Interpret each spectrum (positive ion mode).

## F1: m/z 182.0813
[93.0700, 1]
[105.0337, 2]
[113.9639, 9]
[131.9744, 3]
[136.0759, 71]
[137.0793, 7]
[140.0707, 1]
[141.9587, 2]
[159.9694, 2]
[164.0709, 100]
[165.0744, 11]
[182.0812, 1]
Ion formula C9H12NO3+; adduct and structure open. Estimated probability 0.99. tR 157 s.
Assigned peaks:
- 182.0812 = C9H12NO3+ (precursor)
- 164.0709 = C9H10NO2+ (loss of H2O)
- 136.0759 = C8H10NO+ (loss of CH2O2)

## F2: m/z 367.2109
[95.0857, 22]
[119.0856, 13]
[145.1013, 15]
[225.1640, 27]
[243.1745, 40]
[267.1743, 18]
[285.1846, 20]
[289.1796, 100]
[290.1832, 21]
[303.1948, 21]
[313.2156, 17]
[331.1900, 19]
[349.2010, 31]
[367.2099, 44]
Precursor ion composition C20H31O6+; no structure assigned. tR 161 s.
Assigned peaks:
- 367.2099 = C20H31O6+ (precursor)
- 349.2010 = C20H29O5+ (loss of H2O)
- 331.1900 = C20H27O4+ (loss of 2 H2O)
- 303.1948 = C19H27O3+ (loss of CH2O2 + H2O)
- 289.1796 = C18H25O3+ (loss of C2H6O3)
- 285.1846 = C19H25O2+ (loss of CH6O4)
- 267.1743 = C19H23O+
- 243.1745 = C17H23O+
- 225.1640 = C17H21+
- 145.1013 = C11H13+
- 119.0856 = C9H11+
- 95.0857 = C7H11+

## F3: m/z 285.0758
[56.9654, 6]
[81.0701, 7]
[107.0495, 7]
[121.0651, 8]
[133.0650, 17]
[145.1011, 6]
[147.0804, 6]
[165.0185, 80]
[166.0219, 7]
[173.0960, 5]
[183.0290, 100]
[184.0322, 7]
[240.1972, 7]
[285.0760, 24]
Ion formula C16H13O5+; adduct and structure open. Estimated probability 1.00. tR 161 s.
Assigned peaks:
- 285.0760 = C16H13O5+ (precursor)
- 183.0290 = C8H7O5+
- 165.0185 = C8H5O4+
- 133.0650 = C9H9O+
- 121.0651 = C8H9O+
- 107.0495 = C7H7O+

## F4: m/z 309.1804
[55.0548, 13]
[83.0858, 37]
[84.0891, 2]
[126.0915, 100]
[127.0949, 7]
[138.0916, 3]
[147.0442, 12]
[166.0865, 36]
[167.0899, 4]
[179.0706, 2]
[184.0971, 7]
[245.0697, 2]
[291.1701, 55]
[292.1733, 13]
Formula C16H24N2O4 ([M+H]+), rings plus double bonds: 6. No structure assigned. tR 167 s.
Assigned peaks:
- 291.1701 = C16H23N2O3+ (loss of H2O)
- 184.0971 = C9H14NO3+
- 166.0865 = C9H12NO2+
- 147.0442 = C9H7O2+
- 126.0915 = C7H12NO+
- 83.0858 = C6H11+
- 55.0548 = C4H7+

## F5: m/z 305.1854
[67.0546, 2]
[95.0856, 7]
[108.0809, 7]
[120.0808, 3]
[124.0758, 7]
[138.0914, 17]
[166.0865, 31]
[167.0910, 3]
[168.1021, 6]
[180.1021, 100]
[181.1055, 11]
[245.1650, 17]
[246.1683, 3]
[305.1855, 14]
Ion formula C17H25N2O3+; adduct and structure open. Estimated probability 0.98. tR 174 s.
Assigned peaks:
- 305.1855 = C17H25N2O3+ (precursor)
- 245.1650 = C15H21N2O+ (loss of C2H4O2)
- 180.1021 = C10H14NO2+
- 168.1021 = C9H14NO2+
- 166.0865 = C9H12NO2+
- 138.0914 = C8H12NO+
- 124.0758 = C7H10NO+
- 108.0809 = C7H10N+
- 95.0856 = C7H11+

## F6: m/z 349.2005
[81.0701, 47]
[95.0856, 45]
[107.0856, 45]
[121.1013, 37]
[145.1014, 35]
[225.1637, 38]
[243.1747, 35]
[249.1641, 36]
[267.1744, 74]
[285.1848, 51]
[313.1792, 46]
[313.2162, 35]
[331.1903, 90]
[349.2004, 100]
Ion formula C20H29O5+; adduct and structure open. Estimated probability 1.00. tR 177 s.
Assigned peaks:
- 349.2004 = C20H29O5+ (precursor)
- 331.1903 = C20H27O4+ (loss of H2O)
- 313.1792 = C20H25O3+ (loss of 2 H2O)
- 285.1848 = C19H25O2+ (loss of CH2O2 + H2O)
- 267.1744 = C19H23O+ (loss of CH6O4)
- 249.1641 = C19H21+
- 243.1747 = C17H23O+
- 225.1637 = C17H21+
- 145.1014 = C11H13+
- 121.1013 = C9H13+
- 107.0856 = C8H11+
- 95.0856 = C7H11+
- 81.0701 = C6H9+

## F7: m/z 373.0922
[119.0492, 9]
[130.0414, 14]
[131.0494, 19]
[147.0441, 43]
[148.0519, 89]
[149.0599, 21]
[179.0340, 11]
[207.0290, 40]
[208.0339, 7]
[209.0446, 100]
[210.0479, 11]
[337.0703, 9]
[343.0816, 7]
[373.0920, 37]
Level 3: related to the [M+H]+ ion of Cleomiscosin A, COc1cc(C2Oc3c(OC)cc4ccc(=O)oc4c3OC2CO)ccc1O, with -CH2 (-14.0157 Da). (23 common, 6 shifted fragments) That gives C19H16O8 ([M+H]+). The link is tentative. tR 181 s.
Assigned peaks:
- 373.0920 = C19H17O8+ (precursor)
- 343.0816 = C18H15O7+ (loss of CH2O)
- 337.0703 = C19H13O6+ (loss of 2 H2O)
- 209.0446 = C10H9O5+
- 207.0290 = C10H7O5+
- 179.0340 = C9H7O4+
- 149.0599 = C9H9O2+
- 148.0519 = C9H8O2+•
- 147.0441 = C9H7O2+
- 131.0494 = C9H7O+
- 130.0414 = C9H6O+•
- 119.0492 = C8H7O+

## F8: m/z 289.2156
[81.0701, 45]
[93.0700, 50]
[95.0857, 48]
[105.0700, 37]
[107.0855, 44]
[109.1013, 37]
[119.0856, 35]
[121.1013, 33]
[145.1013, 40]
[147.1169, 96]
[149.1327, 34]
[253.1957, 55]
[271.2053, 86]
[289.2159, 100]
Ion formula C19H29O2+; adduct and structure open. Estimated probability 1.00. tR 183 s.
Assigned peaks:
- 289.2159 = C19H29O2+ (precursor)
- 271.2053 = C19H27O+ (loss of H2O)
- 253.1957 = C19H25+ (loss of 2 H2O)
- 149.1327 = C11H17+
- 147.1169 = C11H15+
- 145.1013 = C11H13+
- 121.1013 = C9H13+
- 119.0856 = C9H11+
- 109.1013 = C8H13+
- 107.0855 = C8H11+
- 105.0700 = C8H9+
- 95.0857 = C7H11+
- 93.0700 = C7H9+
- 81.0701 = C6H9+

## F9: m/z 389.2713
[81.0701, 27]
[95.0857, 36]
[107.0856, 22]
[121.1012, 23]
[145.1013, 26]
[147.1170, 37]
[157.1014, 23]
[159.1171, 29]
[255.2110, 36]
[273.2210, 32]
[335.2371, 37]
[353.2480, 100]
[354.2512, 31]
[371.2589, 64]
Ion formula C24H37O4+; adduct and structure open. Class: Steroids and steroid derivatives. Estimated probability 1.00. tR 184 s.
Assigned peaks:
- 371.2589 = C24H35O3+ (loss of H2O)
- 353.2480 = C24H33O2+ (loss of 2 H2O)
- 335.2371 = C24H31O+ (loss of 3 H2O)
- 273.2210 = C19H29O+
- 255.2110 = C19H27+
- 159.1171 = C12H15+
- 157.1014 = C12H13+
- 147.1170 = C11H15+
- 145.1013 = C11H13+
- 121.1012 = C9H13+
- 107.0856 = C8H11+
- 95.0857 = C7H11+
- 81.0701 = C6H9+

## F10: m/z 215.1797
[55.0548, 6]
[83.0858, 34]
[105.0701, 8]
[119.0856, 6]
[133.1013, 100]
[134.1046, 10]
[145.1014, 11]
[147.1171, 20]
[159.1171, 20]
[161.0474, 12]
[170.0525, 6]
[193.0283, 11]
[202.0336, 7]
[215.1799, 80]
Ion formula C16H23+; adduct and structure open. Estimated probability 1.00. tR 186 s.
Assigned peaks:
- 215.1799 = C16H23+ (precursor)
- 159.1171 = C12H15+ (loss of C4H8)
- 147.1171 = C11H15+ (loss of C5H8)
- 145.1014 = C11H13+ (loss of C5H10)
- 133.1013 = C10H13+ (loss of C6H10)
- 119.0856 = C9H11+ (loss of C7H12)
- 105.0701 = C8H9+
- 83.0858 = C6H11+
- 55.0548 = C4H7+

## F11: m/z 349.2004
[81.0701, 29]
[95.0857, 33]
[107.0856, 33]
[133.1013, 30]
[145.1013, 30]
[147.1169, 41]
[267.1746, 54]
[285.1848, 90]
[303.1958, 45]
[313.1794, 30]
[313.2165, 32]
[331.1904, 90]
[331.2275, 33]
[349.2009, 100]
Ion formula C20H29O5+; adduct and structure open. Estimated probability 1.00. tR 189 s.
Assigned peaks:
- 349.2009 = C20H29O5+ (precursor)
- 331.1904 = C20H27O4+ (loss of H2O)
- 313.1794 = C20H25O3+ (loss of 2 H2O)
- 303.1958 = C19H27O3+ (loss of CH2O2)
- 285.1848 = C19H25O2+ (loss of CH2O2 + H2O)
- 267.1746 = C19H23O+ (loss of CH6O4)
- 147.1169 = C11H15+
- 145.1013 = C11H13+
- 133.1013 = C10H13+
- 107.0856 = C8H11+
- 95.0857 = C7H11+
- 81.0701 = C6H9+

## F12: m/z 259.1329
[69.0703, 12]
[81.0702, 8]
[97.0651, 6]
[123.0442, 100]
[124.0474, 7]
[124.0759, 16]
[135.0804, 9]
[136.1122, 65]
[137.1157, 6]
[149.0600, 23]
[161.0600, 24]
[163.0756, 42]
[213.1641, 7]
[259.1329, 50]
Ion formula C16H19O3+; adduct and structure open. Estimated probability 0.99. tR 189 s.
Assigned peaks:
- 259.1329 = C16H19O3+ (precursor)
- 163.0756 = C10H11O2+ (loss of C6H8O)
- 161.0600 = C10H9O2+ (loss of C6H10O)
- 149.0600 = C9H9O2+
- 135.0804 = C9H11O+
- 123.0442 = C7H7O2+
- 97.0651 = C6H9O+
- 81.0702 = C6H9+
- 69.0703 = C5H9+

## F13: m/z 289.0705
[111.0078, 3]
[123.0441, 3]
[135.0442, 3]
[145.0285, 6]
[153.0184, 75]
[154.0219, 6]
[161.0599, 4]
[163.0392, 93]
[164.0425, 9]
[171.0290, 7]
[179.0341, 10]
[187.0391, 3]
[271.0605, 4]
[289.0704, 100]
[M+H]+, C15H12O6, O=C1CC(c2ccc(O)c(O)c2)Oc2cc(O)cc(O)c21, Eriodictyol [level 2] The spectrum does not separate it from 3-(3,4-Dihydroxyphenyl)-1-(2,4,6-trihydroxyphenyl)prop-2-en-1-one (O=C(C=Cc1ccc(O)c(O)c1)c1c(O)cc(O)cc1O). (Phenylpropanoids and polyketides > Flavonoids). tR 190 s.
Assigned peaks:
- 289.0704 = C15H13O6+ (precursor)
- 271.0605 = C15H11O5+ (loss of H2O)
- 187.0391 = C11H7O3+
- 179.0341 = C9H7O4+
- 171.0290 = C7H7O5+
- 163.0392 = C9H7O3+
- 161.0599 = C10H9O2+
- 153.0184 = C7H5O4+
- 145.0285 = C9H5O2+
- 135.0442 = C8H7O2+
- 123.0441 = C7H7O2+
- 111.0078 = C5H3O3+

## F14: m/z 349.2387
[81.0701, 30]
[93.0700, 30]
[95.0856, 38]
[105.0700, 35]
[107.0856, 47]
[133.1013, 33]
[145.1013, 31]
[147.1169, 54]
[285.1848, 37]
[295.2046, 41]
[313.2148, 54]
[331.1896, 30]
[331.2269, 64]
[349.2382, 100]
Ion formula C21H33O4+; adduct and structure open. Estimated probability 1.00. tR 193 s.
Assigned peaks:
- 349.2382 = C21H33O4+ (precursor)
- 331.2269 = C21H31O3+ (loss of H2O)
- 313.2148 = C21H29O2+ (loss of 2 H2O)
- 295.2046 = C21H27O+ (loss of 3 H2O)
- 285.1848 = C19H25O2+ (loss of C2H8O2)
- 147.1169 = C11H15+
- 145.1013 = C11H13+
- 133.1013 = C10H13+
- 107.0856 = C8H11+
- 105.0700 = C8H9+
- 95.0856 = C7H11+
- 93.0700 = C7H9+
- 81.0701 = C6H9+

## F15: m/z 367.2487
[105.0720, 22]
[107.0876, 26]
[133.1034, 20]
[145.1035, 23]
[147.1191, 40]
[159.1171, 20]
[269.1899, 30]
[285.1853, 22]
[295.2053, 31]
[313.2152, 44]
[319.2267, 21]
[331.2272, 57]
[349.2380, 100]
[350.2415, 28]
Ion C21H35O5+, likely [M+H]+ of C21H34O5; structure open. Class: Steroids and steroid derivatives. Estimated probability 0.96. tR 193 s.
Assigned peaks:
- 349.2380 = C21H33O4+ (loss of H2O)
- 331.2272 = C21H31O3+ (loss of 2 H2O)
- 319.2267 = C20H31O3+ (loss of CH4O2)
- 313.2152 = C21H29O2+ (loss of 3 H2O)
- 295.2053 = C21H27O+ (loss of H8O4)
- 285.1853 = C19H25O2+ (loss of C2H10O3)
- 269.1899 = C19H25O+ (loss of C2H10O4)
- 159.1171 = C12H15+
Structure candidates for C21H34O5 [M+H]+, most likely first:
- Cortolone, CC12CCC(O)CC1CCC1C2C(=O)CC2(C)C1CCC2(O)C(O)CO (36%)
- CC12CC(=O)C3C(CCC4C(O)C(O)CCC43C)C1CCC2C(O)CO (in silico) (3%)
- something else (61%)

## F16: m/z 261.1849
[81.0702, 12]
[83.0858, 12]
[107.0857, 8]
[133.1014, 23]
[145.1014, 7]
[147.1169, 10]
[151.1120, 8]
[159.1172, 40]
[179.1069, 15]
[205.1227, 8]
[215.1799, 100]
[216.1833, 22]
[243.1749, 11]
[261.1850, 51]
Ion formula C17H25O2+; adduct and structure open. Estimated probability 1.00. tR 195 s.
Assigned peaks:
- 261.1850 = C17H25O2+ (precursor)
- 243.1749 = C17H23O+ (loss of H2O)
- 215.1799 = C16H23+ (loss of CH2O2)
- 205.1227 = C13H17O2+ (loss of C4H8)
- 179.1069 = C11H15O2+ (loss of C6H10)
- 159.1172 = C12H15+
- 151.1120 = C10H15O+
- 147.1169 = C11H15+
- 145.1014 = C11H13+
- 133.1014 = C10H13+
- 107.0857 = C8H11+
- 83.0858 = C6H11+
- 81.0702 = C6H9+

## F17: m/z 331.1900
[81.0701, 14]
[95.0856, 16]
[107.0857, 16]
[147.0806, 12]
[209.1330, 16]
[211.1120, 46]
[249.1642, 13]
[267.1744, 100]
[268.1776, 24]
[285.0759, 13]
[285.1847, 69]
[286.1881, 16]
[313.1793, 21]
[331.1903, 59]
Ion formula C20H27O4+; adduct and structure open. Estimated probability 1.00. tR 196 s.
Assigned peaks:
- 331.1903 = C20H27O4+ (precursor)
- 313.1793 = C20H25O3+ (loss of H2O)
- 285.1847 = C19H25O2+ (loss of CH2O2)
- 267.1744 = C19H23O+ (loss of CH2O2 + H2O)
- 249.1642 = C19H21+ (loss of CH6O4)
- 211.1120 = C15H15O+
- 209.1330 = C16H17+
- 147.0806 = C10H11O+
- 107.0857 = C8H11+
- 95.0856 = C7H11+
- 81.0701 = C6H9+

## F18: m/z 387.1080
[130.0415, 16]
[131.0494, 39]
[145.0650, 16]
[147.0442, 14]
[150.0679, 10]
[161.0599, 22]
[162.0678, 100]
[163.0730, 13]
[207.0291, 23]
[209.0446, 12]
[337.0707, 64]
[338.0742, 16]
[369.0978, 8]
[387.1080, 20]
Putatively Cleomiscosin A (C20H18O8, [M+H]+): COc1cc(C2Oc3c(OC)cc4ccc(=O)oc4c3OC2CO)ccc1O A positional isomer or stereoisomer could give the same spectrum. tR 201 s.
Assigned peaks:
- 387.1080 = C20H19O8+ (precursor)
- 369.0978 = C20H17O7+ (loss of H2O)
- 337.0707 = C19H13O6+ (loss of CH6O2)
- 209.0446 = C10H9O5+
- 207.0291 = C10H7O5+
- 162.0678 = C10H10O2+•
- 161.0599 = C10H9O2+
- 147.0442 = C9H7O2+
- 145.0650 = C10H9O+
- 131.0494 = C9H7O+
- 130.0415 = C9H6O+•

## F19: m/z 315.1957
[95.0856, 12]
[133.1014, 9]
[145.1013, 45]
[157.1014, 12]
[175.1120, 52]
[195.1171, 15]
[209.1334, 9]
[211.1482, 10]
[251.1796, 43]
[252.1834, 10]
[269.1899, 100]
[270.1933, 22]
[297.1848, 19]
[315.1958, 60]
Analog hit: 7-hydroxy-1,4a-dimethyl-9-oxo-7-propan-2-yl-2,3,4,4b,5,6,10,10a-octahydrophenanthrene-1-carboxylic acid | CC(C)C1(O)C=C2C(=O)CC3C(C)(C(=O)O)CCCC3(C)C2CC1 | [M+H-H2O]+ | delta -2.0157 | -H2. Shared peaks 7, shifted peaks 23. That gives C20H27O3+. The link is tentative. tR 202 s.
Assigned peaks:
- 315.1958 = C20H27O3+ (precursor)
- 297.1848 = C20H25O2+ (loss of H2O)
- 269.1899 = C19H25O+ (loss of CH2O2)
- 251.1796 = C19H23+ (loss of CH2O2 + H2O)
- 211.1482 = C16H19+
- 209.1334 = C16H17+
- 195.1171 = C15H15+
- 175.1120 = C12H15O+
- 157.1014 = C12H13+
- 145.1013 = C11H13+
- 133.1014 = C10H13+
- 95.0856 = C7H11+

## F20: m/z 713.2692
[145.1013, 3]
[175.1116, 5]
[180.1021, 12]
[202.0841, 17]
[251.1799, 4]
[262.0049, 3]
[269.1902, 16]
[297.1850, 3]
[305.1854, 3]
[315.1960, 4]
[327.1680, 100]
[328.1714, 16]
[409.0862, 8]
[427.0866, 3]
Unassigned. tR 202 s.

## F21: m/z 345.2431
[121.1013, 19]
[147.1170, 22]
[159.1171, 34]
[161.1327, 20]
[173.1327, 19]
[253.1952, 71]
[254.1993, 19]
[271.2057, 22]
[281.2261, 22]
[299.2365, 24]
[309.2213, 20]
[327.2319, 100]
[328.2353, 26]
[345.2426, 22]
Level 3: related to the [M+H-H2O]+ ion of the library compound, CC1(C(=O)O)CCCC2(C)C1CCC13CC(CCC21)C1(CO)OC31, with +C2H4 (+28.0313 Da). (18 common, 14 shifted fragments) Ion formula C22H33O3+. Treat the relationship as a lead only. tR 203 s.
Assigned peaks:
- 345.2426 = C22H33O3+ (precursor)
- 327.2319 = C22H31O2+ (loss of H2O)
- 309.2213 = C22H29O+ (loss of 2 H2O)
- 299.2365 = C21H31O+ (loss of CH2O2)
- 281.2261 = C21H29+ (loss of CH2O2 + H2O)
- 271.2057 = C19H27O+ (loss of C3H6O2)
- 253.1952 = C19H25+ (loss of C3H8O3)
- 173.1327 = C13H17+
- 161.1327 = C12H17+
- 159.1171 = C12H15+
- 147.1170 = C11H15+
- 121.1013 = C9H13+

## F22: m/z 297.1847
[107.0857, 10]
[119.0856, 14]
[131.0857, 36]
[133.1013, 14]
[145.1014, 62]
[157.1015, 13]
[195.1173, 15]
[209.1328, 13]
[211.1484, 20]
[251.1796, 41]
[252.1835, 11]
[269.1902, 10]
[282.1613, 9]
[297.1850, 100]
Ion formula C20H25O2+; adduct and structure open. Estimated probability 1.00. tR 204 s.
Assigned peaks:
- 297.1850 = C20H25O2+ (precursor)
- 282.1613 = C19H22O2+•
- 269.1902 = C19H25O+ (loss of CO)
- 251.1796 = C19H23+ (loss of CH2O2)
- 211.1484 = C16H19+ (loss of C4H6O2)
- 209.1328 = C16H17+ (loss of C4H8O2)
- 195.1173 = C15H15+
- 157.1015 = C12H13+
- 145.1014 = C11H13+
- 133.1013 = C10H13+
- 131.0857 = C10H11+
- 119.0856 = C9H11+
- 107.0857 = C8H11+

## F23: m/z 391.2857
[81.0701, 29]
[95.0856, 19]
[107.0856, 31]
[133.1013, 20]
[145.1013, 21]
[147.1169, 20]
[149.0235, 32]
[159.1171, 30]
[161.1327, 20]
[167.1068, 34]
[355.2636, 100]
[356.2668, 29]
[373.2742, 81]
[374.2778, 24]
Ion formula C24H39O4+; adduct and structure open. Class: Steroids and steroid derivatives. Estimated probability 0.96. tR 208 s.
Assigned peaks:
- 373.2742 = C24H37O3+ (loss of H2O)
- 355.2636 = C24H35O2+ (loss of 2 H2O)
- 167.1068 = C10H15O2+
- 161.1327 = C12H17+
- 159.1171 = C12H15+
- 149.0235 = C8H5O3+
- 147.1169 = C11H15+
- 145.1013 = C11H13+
- 133.1013 = C10H13+
- 107.0856 = C8H11+
- 95.0856 = C7H11+
- 81.0701 = C6H9+

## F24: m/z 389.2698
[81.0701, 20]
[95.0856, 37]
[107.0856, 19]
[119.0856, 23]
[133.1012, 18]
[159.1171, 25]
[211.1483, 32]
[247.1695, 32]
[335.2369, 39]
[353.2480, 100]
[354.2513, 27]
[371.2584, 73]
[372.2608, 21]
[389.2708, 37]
Ion formula C24H37O4+; adduct and structure open. Class: Steroids and steroid derivatives. Estimated probability 1.00. tR 210 s.
Assigned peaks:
- 389.2708 = C24H37O4+ (precursor)
- 371.2584 = C24H35O3+ (loss of H2O)
- 353.2480 = C24H33O2+ (loss of 2 H2O)
- 335.2369 = C24H31O+ (loss of 3 H2O)
- 247.1695 = C16H23O2+
- 211.1483 = C16H19+
- 159.1171 = C12H15+
- 133.1012 = C10H13+
- 119.0856 = C9H11+
- 107.0856 = C8H11+
- 95.0856 = C7H11+
- 81.0701 = C6H9+

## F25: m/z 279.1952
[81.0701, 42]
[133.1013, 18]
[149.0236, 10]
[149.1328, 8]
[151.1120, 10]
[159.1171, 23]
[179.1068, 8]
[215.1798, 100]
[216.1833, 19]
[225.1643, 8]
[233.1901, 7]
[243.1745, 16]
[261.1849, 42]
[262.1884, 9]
Ion C17H27O3+, likely [M+H]+ of C17H26O3; structure open. Estimated probability 0.75. tR 212 s.
Assigned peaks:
- 261.1849 = C17H25O2+ (loss of H2O)
- 243.1745 = C17H23O+ (loss of 2 H2O)
- 233.1901 = C16H25O+ (loss of CH2O2)
- 225.1643 = C17H21+ (loss of 3 H2O)
- 215.1798 = C16H23+ (loss of CH2O2 + H2O)
- 179.1068 = C11H15O2+
- 159.1171 = C12H15+
- 151.1120 = C10H15O+
- 149.1328 = C11H17+
- 133.1013 = C10H13+
- 81.0701 = C6H9+

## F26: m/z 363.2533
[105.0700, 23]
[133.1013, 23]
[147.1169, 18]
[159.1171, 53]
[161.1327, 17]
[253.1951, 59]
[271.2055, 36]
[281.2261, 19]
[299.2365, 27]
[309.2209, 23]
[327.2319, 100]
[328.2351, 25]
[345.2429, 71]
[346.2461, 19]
Ion formula C22H35O4+; adduct and structure open. Class: Steroids and steroid derivatives. Estimated probability 1.00. tR 214 s.
Assigned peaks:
- 345.2429 = C22H33O3+ (loss of H2O)
- 327.2319 = C22H31O2+ (loss of 2 H2O)
- 309.2209 = C22H29O+ (loss of 3 H2O)
- 299.2365 = C21H31O+ (loss of CH2O2 + H2O)
- 281.2261 = C21H29+ (loss of CH6O4)
- 271.2055 = C19H27O+ (loss of C3H8O3)
- 253.1951 = C19H25+
- 161.1327 = C12H17+
- 159.1171 = C12H15+
- 147.1169 = C11H15+
- 133.1013 = C10H13+
- 105.0700 = C8H9+

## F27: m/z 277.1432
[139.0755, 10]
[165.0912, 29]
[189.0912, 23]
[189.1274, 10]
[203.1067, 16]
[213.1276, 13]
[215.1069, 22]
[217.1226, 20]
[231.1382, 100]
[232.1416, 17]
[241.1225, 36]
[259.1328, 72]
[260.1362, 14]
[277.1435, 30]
Ion C16H21O4+, likely [M+H]+ of C16H20O4; structure open. Estimated probability 0.85. tR 215 s.
Assigned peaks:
- 277.1435 = C16H21O4+ (precursor)
- 259.1328 = C16H19O3+ (loss of H2O)
- 241.1225 = C16H17O2+ (loss of 2 H2O)
- 231.1382 = C15H19O2+ (loss of CH2O2)
- 217.1226 = C14H17O2+ (loss of C2H4O2)
- 215.1069 = C14H15O2+ (loss of C2H6O2)
- 213.1276 = C15H17O+ (loss of CH2O2 + H2O)
- 203.1067 = C13H15O2+ (loss of C3H6O2)
- 189.1274 = C13H17O+ (loss of C3H4O3)
- 189.0912 = C12H13O2+ (loss of C4H8O2)
- 165.0912 = C10H13O2+
- 139.0755 = C8H11O2+
Structure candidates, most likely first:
- CC1=C(C)C(=O)C(CCC2(C)CCC(=O)O2)=C(C)C1=O as [M+H]+ (21%)
- CC(=CCC1=C(C)C(=O)C(C)=C(C)C1=O)CCC(=O)O as [M+H]+ (16%)
- Tocopheronic acid, CC1=C(C)C(=O)C(CCC(C)(O)CCC(=O)O)=C(C)C1=O as [M+H-H2O]+ (7%)
- something else (56%)

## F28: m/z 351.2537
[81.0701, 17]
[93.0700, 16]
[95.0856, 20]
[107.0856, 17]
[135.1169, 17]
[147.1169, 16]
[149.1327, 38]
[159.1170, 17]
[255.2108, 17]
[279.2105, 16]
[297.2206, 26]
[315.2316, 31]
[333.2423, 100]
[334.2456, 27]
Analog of Alfaxalone (CC(=O)C1CCC2C3CCC4CC(O)CCC4(C)C3C(=O)CC12C); mass difference +18.0106, +H2O. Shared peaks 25, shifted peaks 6. That gives C21H35O4+. The link is tentative. tR 223 s.
Assigned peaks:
- 333.2423 = C21H33O3+ (loss of H2O)
- 315.2316 = C21H31O2+ (loss of 2 H2O)
- 297.2206 = C21H29O+ (loss of 3 H2O)
- 279.2105 = C21H27+ (loss of H8O4)
- 255.2108 = C19H27+ (loss of C2H8O4)
- 159.1170 = C12H15+
- 149.1327 = C11H17+
- 147.1169 = C11H15+
- 135.1169 = C10H15+
- 107.0856 = C8H11+
- 95.0856 = C7H11+
- 93.0700 = C7H9+
- 81.0701 = C6H9+

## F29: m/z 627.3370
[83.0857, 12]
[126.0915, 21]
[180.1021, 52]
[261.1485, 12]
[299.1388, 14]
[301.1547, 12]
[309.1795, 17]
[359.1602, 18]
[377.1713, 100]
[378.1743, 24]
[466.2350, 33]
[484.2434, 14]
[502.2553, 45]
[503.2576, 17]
Ion C33H47N4O8+, likely [M+H]+ of C33H46N4O8; structure open. Estimated probability 0.90. tR 223 s.
Assigned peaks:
- 502.2553 = C26H36N3O7+
- 484.2434 = C26H34N3O6+
- 466.2350 = C26H32N3O5+
- 377.1713 = C19H25N2O6+
- 359.1602 = C19H23N2O5+
- 309.1795 = C16H25N2O4+
- 301.1547 = C17H21N2O3+
- 299.1388 = C17H19N2O3+
- 261.1485 = C16H21O3+
- 180.1021 = C10H14NO2+
- 126.0915 = C7H12NO+
- 83.0857 = C6H11+

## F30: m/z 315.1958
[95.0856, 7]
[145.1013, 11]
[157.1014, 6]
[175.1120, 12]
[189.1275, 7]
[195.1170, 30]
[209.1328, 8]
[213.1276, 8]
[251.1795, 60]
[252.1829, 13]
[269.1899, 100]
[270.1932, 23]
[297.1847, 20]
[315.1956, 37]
Ion formula C20H27O3+; adduct and structure open. Class: Prenol lipids. Estimated probability 1.00. tR 226 s.
Assigned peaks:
- 315.1956 = C20H27O3+ (precursor)
- 297.1847 = C20H25O2+ (loss of H2O)
- 269.1899 = C19H25O+ (loss of CH2O2)
- 251.1795 = C19H23+ (loss of CH2O2 + H2O)
- 213.1276 = C15H17O+
- 209.1328 = C16H17+
- 195.1170 = C15H15+
- 189.1275 = C13H17O+
- 175.1120 = C12H15O+
- 157.1014 = C12H13+
- 145.1013 = C11H13+
- 95.0856 = C7H11+

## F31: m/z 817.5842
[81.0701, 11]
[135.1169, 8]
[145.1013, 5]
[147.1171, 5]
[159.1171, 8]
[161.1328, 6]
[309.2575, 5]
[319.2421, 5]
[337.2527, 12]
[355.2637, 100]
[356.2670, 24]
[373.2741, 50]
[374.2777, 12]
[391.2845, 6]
Ion formula C48H81O10+; adduct and structure open. Estimated probability 1.00. tR 227 s.
Assigned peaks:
- 391.2845 = C24H39O4+
- 373.2741 = C24H37O3+
- 355.2637 = C24H35O2+
- 337.2527 = C24H33O+
- 319.2421 = C24H31+
- 309.2575 = C23H33+
- 161.1328 = C12H17+
- 159.1171 = C12H15+
- 147.1171 = C11H15+
- 145.1013 = C11H13+
- 135.1169 = C10H15+
- 81.0701 = C6H9+
Structure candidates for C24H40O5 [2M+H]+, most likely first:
- cholic acid, CC(CCC(=O)O)C1CCC2C3C(O)CC4CC(O)CCC4(C)C3CC(O)C12C (30%)
- something else (70%)

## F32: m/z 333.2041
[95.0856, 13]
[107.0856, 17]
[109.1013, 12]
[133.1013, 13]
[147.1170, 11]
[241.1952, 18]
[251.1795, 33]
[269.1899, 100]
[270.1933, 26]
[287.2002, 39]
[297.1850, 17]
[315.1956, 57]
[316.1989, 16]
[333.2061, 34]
Ion formula C20H29O4+; adduct and structure open. Estimated probability 1.00. tR 228 s.
Assigned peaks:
- 333.2061 = C20H29O4+ (precursor)
- 315.1956 = C20H27O3+ (loss of H2O)
- 297.1850 = C20H25O2+ (loss of 2 H2O)
- 287.2002 = C19H27O2+ (loss of CH2O2)
- 269.1899 = C19H25O+ (loss of CH2O2 + H2O)
- 251.1795 = C19H23+ (loss of CH6O4)
- 241.1952 = C18H25+ (loss of C2H4O4)
- 147.1170 = C11H15+
- 133.1013 = C10H13+
- 109.1013 = C8H13+
- 107.0856 = C8H11+
- 95.0856 = C7H11+

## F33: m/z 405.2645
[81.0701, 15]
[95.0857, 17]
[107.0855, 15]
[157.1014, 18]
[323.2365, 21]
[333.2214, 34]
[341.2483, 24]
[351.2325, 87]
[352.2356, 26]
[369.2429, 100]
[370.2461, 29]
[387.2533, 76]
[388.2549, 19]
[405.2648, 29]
Ion C24H37O5+, likely [M+H]+ of C24H36O5; structure open. Class: Steroids and steroid derivatives. Estimated probability 0.83. tR 230 s.
Assigned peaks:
- 405.2648 = C24H37O5+ (precursor)
- 387.2533 = C24H35O4+ (loss of H2O)
- 369.2429 = C24H33O3+ (loss of 2 H2O)
- 351.2325 = C24H31O2+ (loss of 3 H2O)
- 341.2483 = C23H33O2+ (loss of CH2O2 + H2O)
- 333.2214 = C24H29O+ (loss of H8O4)
- 323.2365 = C23H31O+ (loss of CH6O4)
- 157.1014 = C12H13+
- 107.0855 = C8H11+
- 95.0857 = C7H11+
- 81.0701 = C6H9+
Structure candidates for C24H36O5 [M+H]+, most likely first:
- 12alpha-hydroxy-3,7-diketocholanic acid, CC(CCC(=O)O)C1CCC2C3C(=O)CC4CC(=O)CCC4(C)C3CC(O)C12C (15%)
- 3alpha,12alpha-Dihydroxy-6-oxo-5beta-chol-7-en-24-oic Acid, CC(CCC(=O)O)C1CCC2C3=CC(=O)C4CC(O)CCC4(C)C3CC(O)C21C (9%)
- 6,7-diketolithocholic acid, CC(CCC(=O)O)C1CCC2C3C(=O)C(=O)C4CC(O)CCC4(C)C3CCC12C (4%)
- 3alpha-Hydroxy-1,7-dioxo-5beta-cholan-24-oic Acid, CC(CCC(=O)O)C1CCC2C3C(=O)CC4CC(O)CC(=O)C4(C)C3CCC12C (4%)
- 2beta,3beta-Dihydroxy-6-oxo-5alpha-chol-7-en-24-oic acid, CC(CCC(=O)O)C1CCC2C3=CC(=O)C4CC(O)C(O)CC4(C)C3CCC21C (3%)
- something else (65%)

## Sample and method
Organism: Rattus norvegicus
Instrument: Q Exactive
Sample metadata: material: feces
Dataset: ONR RatStudy
